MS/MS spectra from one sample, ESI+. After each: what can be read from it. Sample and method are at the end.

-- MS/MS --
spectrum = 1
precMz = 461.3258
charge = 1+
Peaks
57.0702,"19" [C4H9+]
69.0700,"100" [C5H9+]
81.0699,"11" [C6H9+]
83.0855,"30" [C6H11+]
95.0856,"12" [C7H11+]
125.1325,"18" [C9H17+]
143.0703,"40" [C7H11O3+]
145.0648,"22" [C10H9O+]
159.0804,"24" [C11H11O+]
227.1794,"12" [C17H23+]
273.1850,"16" [C18H25O2+]
283.1693,"13"
301.1798,"13" [C19H25O3+]
365.2837,"43" [C26H37O+ (loss of C2H8O4)]
407.2947,"13" [C28H39O2+ (loss of 3 H2O)]
425.3053,"51" [C28H41O3+ (loss of 2 H2O)]
443.3158,"29" [C28H43O4+ (loss of H2O)]
461.3271,"20" [C28H45O5+ (precursor)]
Assignment: Composition C28H45O5+; not identified further. Retention time: 447 s.

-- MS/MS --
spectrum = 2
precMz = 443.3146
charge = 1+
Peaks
57.0702,"21" [C4H9+]
69.0700,"100" [C5H9+]
81.0699,"42" [C6H9+]
83.0855,"40" [C6H11+]
95.0856,"21" [C7H11+]
107.0855,"17" [C8H11+]
109.1012,"15" [C8H13+]
121.1012,"15" [C9H13+]
123.1168,"13" [C9H15+]
147.1169,"13" [C11H15+]
201.1640,"14" [C15H21+]
202.1673,"14"
284.2667,"15"
285.2699,"14"
341.3239,"14"
342.3272,"31" [C25H42+•]
425.3077,"39"
426.0979,"19"
Assignment: Composition C28H43O4+; not identified further. Retention time: 433 s.

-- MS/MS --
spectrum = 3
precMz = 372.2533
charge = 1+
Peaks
84.0444,"20" [C4H6NO+]
95.0855,"9" [C7H11+]
121.0284,"11" [C7H5O2+]
138.0550,"10" [C7H8NO2+]
147.0651,"9"
149.1324,"11" [C11H17+]
150.0913,"9" [C9H12NO+]
152.0705,"15" [C8H10NO2+]
156.0654,"15" [C7H10NO3+]
161.1324,"14" [C12H17+]
177.1637,"12" [C13H21+]
178.0862,"40" [C10H12NO2+]
196.0968,"100" [C10H14NO3+]
203.1794,"9" [C15H23+]
210.1125,"10" [C11H16NO3+]
217.1950,"17" [C16H25+]
229.1950,"27" [C17H25+]
372.2527,"95" [C23H34NO3+ (precursor)]
Assignment: Likely formula C23H33NO3 ([M+H]+, ion C23H34NO3+). Retention time: 448 s.

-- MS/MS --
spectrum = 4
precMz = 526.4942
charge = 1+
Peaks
72.0808,"2"
127.1118,"5" [C8H15O+]
184.1697,"100" [C11H22NO+]
185.1731,"5"
326.3052,"6" [C20H40NO2+]
508.4842,"2"
509.4682,"3"
526.4943,"76" [C31H64N3O3+ (precursor)]
Assignment: Likely formula C31H63N3O3 ([M+H]+, ion C31H64N3O3+). Retention time: 435 s.
Ranked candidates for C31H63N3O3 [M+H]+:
- CCCCCCCC(=O)NCCCNCCCCNC(=O)CCCCCCCCCCCCCCCO (in silico) 6%
- CCCCCCCCCCCCCC(O)CC(=O)NCCCCNCCCNC(=O)CCCCCCC (in silico) 4%
- none of these 90%

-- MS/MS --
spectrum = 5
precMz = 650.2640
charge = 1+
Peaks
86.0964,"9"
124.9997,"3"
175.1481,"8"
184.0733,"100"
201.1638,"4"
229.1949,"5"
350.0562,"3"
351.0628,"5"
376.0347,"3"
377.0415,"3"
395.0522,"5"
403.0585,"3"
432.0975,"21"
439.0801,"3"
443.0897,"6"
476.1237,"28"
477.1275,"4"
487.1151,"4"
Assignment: Not annotated. Retention time: 452 s.

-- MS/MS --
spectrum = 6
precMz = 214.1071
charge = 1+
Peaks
57.0702,"10" [C4H9+]
62.0603,"6" [C2H8NO+]
69.0700,"3"
81.0700,"3"
85.0648,"7" [C5H9O+]
86.0965,"7" [C5H12N+]
95.0856,"3"
102.0185,"2"
112.0758,"2"
129.0913,"2"
139.0726,"3"
140.0343,"4" [C6H6NO3+ (loss of C4H10O)]
154.0862,"2"
172.0969,"100" [C8H14NO3+ (loss of C2H2O)]
173.0995,"4"
196.0969,"7" [C10H14NO3+ (loss of H2O)]
214.1074,"30" [C10H16NO4+ (precursor)]
Assignment: Composition C10H16NO4+; not identified further. Retention time: 436 s.

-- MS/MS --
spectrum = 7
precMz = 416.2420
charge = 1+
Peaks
58.0654,"66" [C3H8N+]
81.0700,"35" [C6H9+]
102.0550,"53" [C4H8NO2+]
120.0656,"69" [C4H10NO3+]
134.0965,"42" [C9H12N+]
152.0343,"36" [C7H6NO3+]
159.1169,"100" [C12H15+]
173.1326,"51" [C13H17+]
188.0554,"89" [C7H10NO5+]
199.1478,"46" [C15H19+]
200.0919,"58" [C9H14NO4+]
229.1952,"43" [C17H25+]
271.2057,"69" [C19H27O+]
297.1848,"38" [C20H25O2+]
370.2369,"44" [C23H32NO3+ (loss of CH2O2)]
398.2302,"73"
398.2703,"40"
416.2409,"65" [C24H34NO5+ (precursor)]
Assignment: Likely formula C24H33NO5 ([M+H]+, ion C24H34NO5+). Retention time: 439 s.

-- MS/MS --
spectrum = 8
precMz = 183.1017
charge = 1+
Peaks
55.0546,"4" [C4H7+]
83.0491,"2" [C5H7O+]
93.0335,"2" [C6H5O+ (loss of C4H10O2)]
93.0699,"2" [C7H9+ (loss of C3H6O3)]
95.0492,"2" [C6H7O+ (loss of C4H8O2)]
95.0856,"2" [C7H11+ (loss of C3H4O3)]
111.0441,"12" [C6H7O2+ (loss of C4H8O)]
119.0855,"3" [C9H11+ (loss of CH2O2 + H2O)]
123.0441,"12" [C7H7O2+ (loss of C3H8O)]
123.0804,"3" [C8H11O+ (loss of C2H4O2)]
125.0597,"7" [C7H9O2+ (loss of C3H6O)]
137.0962,"2" [C9H13O+ (loss of CH2O2)]
139.0754,"8" [C8H11O2+ (loss of C2H4O)]
142.0499,"3"
147.0805,"2" [C10H11O+ (loss of 2 H2O)]
165.0910,"11" [C10H13O2+ (loss of H2O)]
167.0703,"5" [C9H11O3+ (loss of CH4)]
183.1016,"100" [C10H15O3+ (precursor)]
Assignment: Composition C10H15O3+; not identified further. Retention time: 432 s.

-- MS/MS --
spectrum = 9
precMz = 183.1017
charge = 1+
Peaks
55.0546,"4" [C4H7+]
83.0491,"3" [C5H7O+]
93.0699,"2" [C7H9+ (loss of C3H6O3)]
95.0492,"2" [C6H7O+ (loss of C4H8O2)]
95.0855,"2" [C7H11+ (loss of C3H4O3)]
111.0441,"12" [C6H7O2+ (loss of C4H8O)]
119.0856,"2" [C9H11+ (loss of CH2O2 + H2O)]
123.0441,"12" [C7H7O2+ (loss of C3H8O)]
123.0804,"3" [C8H11O+ (loss of C2H4O2)]
125.0597,"8" [C7H9O2+ (loss of C3H6O)]
137.0962,"2" [C9H13O+ (loss of CH2O2)]
139.0754,"9" [C8H11O2+ (loss of C2H4O)]
142.0499,"2"
147.0804,"2" [C10H11O+ (loss of 2 H2O)]
165.0910,"11" [C10H13O2+ (loss of H2O)]
166.0845,"2"
167.0703,"5" [C9H11O3+ (loss of CH4)]
183.1016,"100" [C10H15O3+ (precursor)]
Assignment: Likely formula C10H14O3 ([M+H]+, ion C10H15O3+). Retention time: 443 s.

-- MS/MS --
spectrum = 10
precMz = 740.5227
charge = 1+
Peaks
67.0544,"37" [C5H7+]
69.0700,"12" [C5H9+]
79.0543,"8" [C6H7+]
81.0700,"50" [C6H9+]
83.0855,"11" [C6H11+]
93.0699,"13" [C7H9+]
95.0856,"39" [C7H11+]
107.0856,"9" [C8H11+]
109.1012,"19" [C8H13+]
121.1012,"10" [C9H13+]
123.1169,"13" [C9H15+]
133.1012,"8" [C10H13+]
263.2370,"8" [C18H31O+]
306.2792,"59" [C20H36NO+]
307.2824,"9"
337.2737,"17" [C21H37O3+]
599.5034,"100" [C39H67O4+]
600.5068,"27"
Assignment: Level 3: PE 36:4 | C41H74NO8P | [M+H]+. Retention time: 450 s.

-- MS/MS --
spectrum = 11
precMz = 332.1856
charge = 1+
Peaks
81.0699,"14" [C6H9+]
84.0444,"20" [C4H6NO+]
102.0550,"22" [C4H8NO2+]
107.0855,"16" [C8H11+]
133.1012,"13" [C10H13+]
135.1168,"9" [C10H15+]
144.0655,"16" [C6H10NO3+]
147.1168,"17" [C11H15+]
152.0342,"53" [C7H6NO3+]
161.1325,"14" [C12H17+]
163.1481,"96" [C12H19+]
170.0447,"23" [C7H8NO4+]
188.0553,"89"
189.1274,"14" [C13H17O+]
288.1593,"9" [C17H22NO3+ (loss of C2H4O)]
304.1906,"54" [C18H26NO3+ (loss of CO)]
314.1751,"18" [C19H24NO3+ (loss of H2O)]
332.1855,"100" [C19H26NO4+ (precursor)]
Assignment: Composition C19H26NO4+; not identified further. Retention time: 435 s.

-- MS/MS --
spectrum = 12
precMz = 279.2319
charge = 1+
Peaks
67.0544,"70" [C5H7+]
69.0700,"13" [C5H9+]
81.0699,"100" [C6H9+]
83.0855,"11" [C6H11+]
93.0699,"12" [C7H9+]
95.0855,"97" [C7H11+]
107.0855,"11" [C8H11+]
109.1012,"45" [C8H13+]
121.1012,"12" [C9H13+]
123.1168,"31" [C9H15+]
135.1168,"11" [C10H15+]
137.1325,"21" [C10H17+]
149.0233,"13"
149.1325,"9" [C11H17+]
151.1482,"8" [C11H19+]
173.1326,"11"
261.2214,"8" [C18H29O+ (loss of H2O)]
279.2315,"56" [C18H31O2+ (precursor)]
Assignment: Composition C18H31O2+; not identified further. Class: Fatty Acyls. Retention time: 443 s.

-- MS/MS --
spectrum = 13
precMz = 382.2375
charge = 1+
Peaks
81.0699,"10" [C6H9+]
98.0237,"10" [C4H4NO2+]
199.1482,"9" [C15H19+]
211.1481,"5" [C16H19+]
227.1434,"5" [C16H19O+]
239.1794,"15" [C18H23+]
258.1489,"6" [C16H20NO2+]
270.1490,"9" [C17H20NO2+]
279.1741,"6" [C20H23O+]
281.1902,"7" [C20H25O+]
288.1593,"6" [C17H22NO3+ (loss of C7H10)]
296.1645,"9" [C19H22NO2+ (loss of C5H10O)]
302.1749,"12" [C18H24NO3+ (loss of C6H8)]
307.1694,"6" [C21H23O2+ (loss of C3H9NO)]
314.1750,"20" [C19H24NO3+ (loss of C5H8)]
338.2113,"15" [C22H28NO2+ (loss of C2H4O)]
340.1905,"10" [C21H26NO3+ (loss of C3H6)]
382.2374,"100" [C24H32NO3+ (precursor)]
Assignment: Composition C24H32NO3+; not identified further. Retention time: 437 s.

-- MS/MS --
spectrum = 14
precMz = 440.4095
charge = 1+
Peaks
57.0702,"3" [C4H9+]
62.0603,"16" [C2H8NO+]
81.0699,"3" [C6H9+]
84.0808,"3" [C5H10N+]
85.0648,"6" [C5H9O+]
102.0914,"15" [C5H12NO+]
123.1168,"5" [C9H15+]
184.1696,"2"
196.0969,"3"
201.1638,"6" [C15H21+]
283.2632,"41" [C18H35O2+]
284.2665,"4"
300.2896,"11" [C18H38NO2+]
340.3208,"67" [C21H42NO2+]
341.3240,"9"
382.2373,"2"
400.2480,"3"
440.4095,"100" [C27H54NO3+ (precursor)]
Assignment: Likely formula C27H53NO3 ([M+H]+, ion C27H54NO3+). Retention time: 437 s.
Ranked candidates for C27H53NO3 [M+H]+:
- CCCCCCCCCCCCCCCC(=O)OCCN1C(C)(C)CC(O)CC1(C)C (in silico) 20%
- none of these 80%

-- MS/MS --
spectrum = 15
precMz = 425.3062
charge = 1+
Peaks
57.0702,"7" [C4H9+]
69.0700,"38" [C5H9+]
81.0700,"11" [C6H9+]
83.0855,"14" [C6H11+]
95.0855,"10" [C7H11+]
107.0856,"6" [C8H11+]
109.1013,"6" [C8H13+]
121.1013,"5" [C9H13+]
123.1169,"6" [C9H15+]
173.0962,"9" [C12H13O+]
265.1590,"7" [C19H21O+]
283.1695,"8" [C19H23O2+]
299.1647,"8" [C19H23O3+]
325.1778,"15"
379.2993,"5" [C27H39O+ (loss of CH2O2)]
389.2844,"5" [C28H37O+ (loss of 2 H2O)]
407.2950,"21" [C28H39O2+ (loss of H2O)]
425.3057,"100" [C28H41O3+ (precursor)]
Assignment: Composition C28H41O3+; not identified further. Retention time: 434 s.

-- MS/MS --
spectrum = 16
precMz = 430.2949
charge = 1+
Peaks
161.1324,"19" [C12H17+]
163.1482,"7" [C12H19+]
170.1175,"28" [C9H16NO2+ (piece *c1c(O)c(C(C)CC)n(C)c1O)]
182.1176,"24" [C10H16NO2+]
196.0967,"7" [C10H14NO3+ (piece *C(=O)c1c(O)c(C(C)CC)n(C)c1O)]
196.1333,"9" [C11H18NO2+]
213.1636,"7" [C16H21+]
214.1073,"100" [C10H16NO4+]
215.1108,"6"
253.1951,"9"
271.2057,"52"
316.2269,"6" [C20H30NO2+]
340.2265,"10" [C22H30NO2+ (loss of C4H10O2)]
358.2375,"11" [C22H32NO3+ (piece *C1C=CC2CC(C)CC(C)C2C1C(=O)c1c(O)c(C(C)CC)n(C)c1O)]
394.2739,"18" [C26H36NO2+ (loss of 2 H2O)]
412.2844,"77" [C26H38NO3+ (loss of H2O)]
413.2985,"22"
430.2942,"19" [C26H40NO4+ (precursor)]
Assignment: Level 2: C26H39NO4 | [M+H]+ | CCC(C)c1c(O)c(C(=O)C2C3C(C)CC(C)CC3C=CC2C2(C)OC2C)c(O)n1C. Retention time: 434 s.

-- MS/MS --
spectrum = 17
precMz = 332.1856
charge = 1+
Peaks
81.0699,"11" [C6H9+]
84.0444,"17" [C4H6NO+]
102.0550,"20" [C4H8NO2+]
107.0855,"13" [C8H11+]
133.1012,"12" [C10H13+]
144.0655,"14" [C6H10NO3+]
147.1169,"14" [C11H15+]
152.0342,"49" [C7H6NO3+]
161.1325,"12" [C12H17+]
163.1481,"90" [C12H19+]
170.0447,"23" [C7H8NO4+]
188.0554,"81"
189.1274,"12" [C13H17O+]
270.1490,"8" [C17H20NO2+ (loss of C2H6O2)]
288.1594,"9" [C17H22NO3+ (loss of C2H4O)]
304.1905,"52" [C18H26NO3+ (loss of CO)]
314.1751,"18" [C19H24NO3+ (loss of H2O)]
332.1855,"100" [C19H26NO4+ (precursor)]
Assignment: Composition C19H26NO4+; not identified further. Retention time: 445 s.

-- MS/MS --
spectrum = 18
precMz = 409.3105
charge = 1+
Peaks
57.0702,"17" [C4H9+]
69.0700,"75" [C5H9+]
71.0856,"12" [C5H11+]
81.0699,"27" [C6H9+]
83.0855,"28" [C6H11+]
93.0699,"13" [C7H9+]
95.0855,"25" [C7H11+]
107.0855,"18" [C8H11+]
109.1012,"13" [C8H13+]
145.1012,"12" [C11H13+]
173.0961,"26" [C12H13O+]
185.1324,"12" [C14H17+]
211.1482,"18" [C16H19+]
267.1742,"24" [C19H23O+]
335.1664,"27"
381.3155,"19" [C27H41O+ (loss of CO)]
391.3000,"35" [C28H39O+ (loss of H2O)]
409.3112,"100" [C28H41O2+ (precursor)]
Assignment: Best ion formula, uncertain: C28H41O2+. Retention time: 452 s.

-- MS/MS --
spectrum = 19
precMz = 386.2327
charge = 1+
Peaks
60.0447,"87" [C2H6NO+]
81.0700,"33" [C6H9+]
95.0856,"39" [C7H11+]
105.0699,"32" [C8H9+]
107.0856,"33" [C8H11+]
130.1228,"33" [C7H16NO+]
145.1013,"37" [C11H13+]
170.1175,"43" [C9H16NO2+]
173.1326,"29" [C13H17+]
182.0811,"30" [C9H12NO3+]
187.1483,"100" [C14H19+]
196.0969,"40" [C10H14NO3+]
201.1640,"42" [C15H21+]
214.1075,"90" [C10H16NO4+]
282.2793,"32"
300.2896,"47"
324.3261,"68"
368.2592,"47"
Assignment: Composition C23H32NO4+; not identified further. Retention time: 442 s.

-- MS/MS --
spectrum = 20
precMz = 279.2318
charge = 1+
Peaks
67.0544,"66" [C5H7+]
69.0700,"10" [C5H9+]
81.0699,"100" [C6H9+]
83.0855,"8" [C6H11+]
93.0699,"8" [C7H9+]
95.0855,"87" [C7H11+]
107.0855,"9" [C8H11+]
109.1012,"64" [C8H13+]
121.1012,"11" [C9H13+]
123.1168,"45" [C9H15+]
135.1169,"8" [C10H15+]
137.1326,"19" [C10H17+]
147.1168,"6" [C11H15+]
149.0233,"6"
173.1326,"7"
243.2107,"6" [C18H27+ (loss of 2 H2O)]
261.2215,"10" [C18H29O+ (loss of H2O)]
279.2316,"61" [C18H31O2+ (precursor)]
Assignment: Composition C18H31O2+; not identified further. Retention time: 432 s.

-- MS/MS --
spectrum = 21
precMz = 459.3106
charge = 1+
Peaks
57.0702,"19" [C4H9+]
69.0700,"100" [C5H9+]
71.0857,"11" [C5H11+]
81.0699,"26" [C6H9+]
83.0855,"32" [C6H11+]
89.0597,"14"
93.0699,"11" [C7H9+]
95.0856,"16" [C7H11+]
107.0856,"16" [C8H11+]
109.0648,"10" [C7H9O+]
109.1012,"10" [C8H13+]
119.0857,"10" [C9H11+]
121.0649,"14" [C8H9O+]
121.1013,"9" [C9H13+]
133.1011,"11" [C10H13+]
165.0911,"9" [C10H13O2+]
315.1804,"14"
459.3107,"32" [C28H43O5+ (precursor)]
Assignment: Composition C28H43O5+; not identified further. Retention time: 435 s.

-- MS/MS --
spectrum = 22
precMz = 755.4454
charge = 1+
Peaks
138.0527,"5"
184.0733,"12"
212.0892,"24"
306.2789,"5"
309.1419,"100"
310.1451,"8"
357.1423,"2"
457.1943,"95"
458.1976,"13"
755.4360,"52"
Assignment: Not annotated. Retention time: 438 s.

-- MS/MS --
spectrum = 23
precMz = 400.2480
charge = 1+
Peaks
79.0542,"12" [C6H7+]
81.0699,"13" [C6H9+]
84.0444,"18" [C4H6NO+]
93.0699,"10" [C7H9+]
95.0855,"10" [C7H11+]
105.0699,"26" [C8H9+]
107.0855,"21" [C8H11+]
119.0855,"9" [C9H11+]
145.1012,"35" [C11H13+]
152.0342,"11" [C7H6NO3+]
159.1168,"16" [C12H15+]
178.0862,"18" [C10H12NO2+]
188.0554,"12"
196.0969,"39" [C10H14NO3+]
201.1637,"100" [C15H21+]
202.1671,"9"
382.2374,"16" [C24H32NO3+ (loss of H2O)]
400.2480,"31" [C24H34NO4+ (precursor)]
Assignment: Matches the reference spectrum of Altersetin. Formula C24H33NO4, ion [M+H]+, structure CC=CC=CC1C=CC2CC(C)CCC2C1(C)C(O)=C1C(=O)C(C(C)O)N=C1O. Ambiguous: CC=CC=CC1C=CC2CC(C)CCC2C1(C)C(=O)c1c(O)[nH]c(C(C)O)c1O fits too. Retention time: 434 s.

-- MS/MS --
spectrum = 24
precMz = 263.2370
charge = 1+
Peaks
67.0544,"33" [C5H7+]
81.0699,"55" [C6H9+]
83.0855,"9" [C6H11+]
93.0699,"11" [C7H9+]
95.0855,"60" [C7H11+]
107.0855,"10" [C8H11+]
109.1012,"40" [C8H13+]
121.1012,"13" [C9H13+]
123.1168,"21" [C9H15+]
133.1012,"12" [C10H13+]
135.1168,"9" [C10H15+]
137.1325,"10" [C10H17+]
147.1168,"11" [C11H15+]
149.1325,"9" [C11H17+]
161.1325,"9" [C12H17+]
175.1482,"8" [C13H19+ (loss of C5H12O)]
245.2263,"29" [C18H29+ (loss of H2O)]
263.2369,"100" [C18H31O+ (precursor)]
Assignment: Composition C18H31O+; not identified further. Possibly formed in the source. Retention time: 447 s.

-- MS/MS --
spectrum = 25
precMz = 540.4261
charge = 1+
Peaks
62.0603,"4" [C2H8NO+]
81.0699,"12" [C6H9+]
84.0808,"5" [C5H10N+]
95.0855,"2"
102.0914,"26" [C5H12NO+]
123.1168,"38" [C9H15+]
283.2630,"43" [C18H35O2+]
284.2665,"4"
300.2895,"3"
340.3207,"100" [C21H42NO2+]
341.3241,"10"
366.3363,"4" [C23H44NO2+]
540.4260,"56" [C31H58NO6+ (precursor)]
Assignment: Composition C31H58NO6+; not identified further. Class: Fatty Acyls. Retention time: 444 s.

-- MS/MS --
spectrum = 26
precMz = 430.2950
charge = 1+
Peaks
69.0700,"8" [C5H9+]
161.1325,"14" [C12H17+]
163.1482,"7" [C12H19+]
170.1176,"35" [C9H16NO2+ (piece *c1c(O)c(C(C)CC)n(C)c1O)]
182.1176,"25" [C10H16NO2+]
196.0967,"7" [C10H14NO3+ (piece *C(=O)c1c(O)c(C(C)CC)n(C)c1O)]
196.1335,"7" [C11H18NO2+]
214.1074,"100" [C10H16NO4+]
215.1109,"7"
225.1637,"7" [C17H21+]
271.2059,"11"
316.2268,"7" [C20H30NO2+]
340.2270,"10" [C22H30NO2+ (loss of C4H10O2)]
358.2375,"13" [C22H32NO3+ (piece *C1C=CC2CC(C)CC(C)C2C1C(=O)c1c(O)c(C(C)CC)n(C)c1O)]
394.2739,"18" [C26H36NO2+ (loss of 2 H2O)]
412.2845,"76" [C26H38NO3+ (loss of H2O)]
413.2894,"16"
430.2942,"24" [C26H40NO4+ (precursor)]
Assignment: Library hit: CCC(C)c1c(O)c(C(=O)C2C3C(C)CC(C)CC3C=CC2C2(C)OC2C)c(O)n1C; C26H39NO4; [M+H]+. Retention time: 444 s.

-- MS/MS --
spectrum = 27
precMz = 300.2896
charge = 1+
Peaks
57.0702,"5" [C4H9+]
62.0603,"100" [C2H8NO+]
71.0856,"4" [C5H11+]
85.1012,"3" [C6H13+]
95.0856,"3" [C7H11+]
282.2791,"4" [C18H36NO+ (loss of H2O)]
283.2629,"12" [C18H35O2+ (loss of NH3)]
300.2896,"26" [C18H38NO2+ (precursor)]
Assignment: [M+H]+, C18H37NO2, CCCCCCCCCCCCCCCC(=O)NCCO, Palmitoylethanolamide [level 2] Chain isomers are possible. Retention time: 445 s.

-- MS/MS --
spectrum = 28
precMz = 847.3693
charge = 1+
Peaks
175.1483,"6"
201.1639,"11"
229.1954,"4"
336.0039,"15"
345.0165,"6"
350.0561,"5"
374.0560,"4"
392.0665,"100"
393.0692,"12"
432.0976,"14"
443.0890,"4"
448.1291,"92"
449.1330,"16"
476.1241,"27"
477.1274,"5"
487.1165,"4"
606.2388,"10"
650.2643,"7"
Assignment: Unassigned. Retention time: 442 s.

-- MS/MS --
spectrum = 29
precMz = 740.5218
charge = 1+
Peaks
67.0544,"33" [C5H7+]
69.0700,"13" [C5H9+]
79.0543,"9" [C6H7+]
81.0700,"46" [C6H9+]
83.0855,"11" [C6H11+]
93.0699,"12" [C7H9+]
95.0856,"41" [C7H11+]
107.0855,"9" [C8H11+]
109.1012,"19" [C8H13+]
121.1011,"9" [C9H13+]
123.1169,"13" [C9H15+]
133.1013,"8" [C10H13+]
135.1169,"8" [C10H15+]
263.2371,"8" [C18H31O+]
306.2791,"58" [C20H36NO+]
337.2736,"17" [C21H37O3+]
599.5033,"100" [C39H67O4+]
600.5067,"28"
Assignment: Lipid: PE 36:4 (C41H74NO8P, [M+H]+). Retention time: 432 s.

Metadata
Organism: Alternaria
Mass spectrometer: Q Exactive
Preparation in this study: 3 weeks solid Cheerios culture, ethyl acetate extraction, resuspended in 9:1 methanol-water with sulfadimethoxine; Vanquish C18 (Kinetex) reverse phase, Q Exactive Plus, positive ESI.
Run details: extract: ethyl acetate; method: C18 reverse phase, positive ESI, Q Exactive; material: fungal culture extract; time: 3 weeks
Data set: Chemical and Genetic Fungal Diversity
Keywords: LCMS, ALTERNARIA
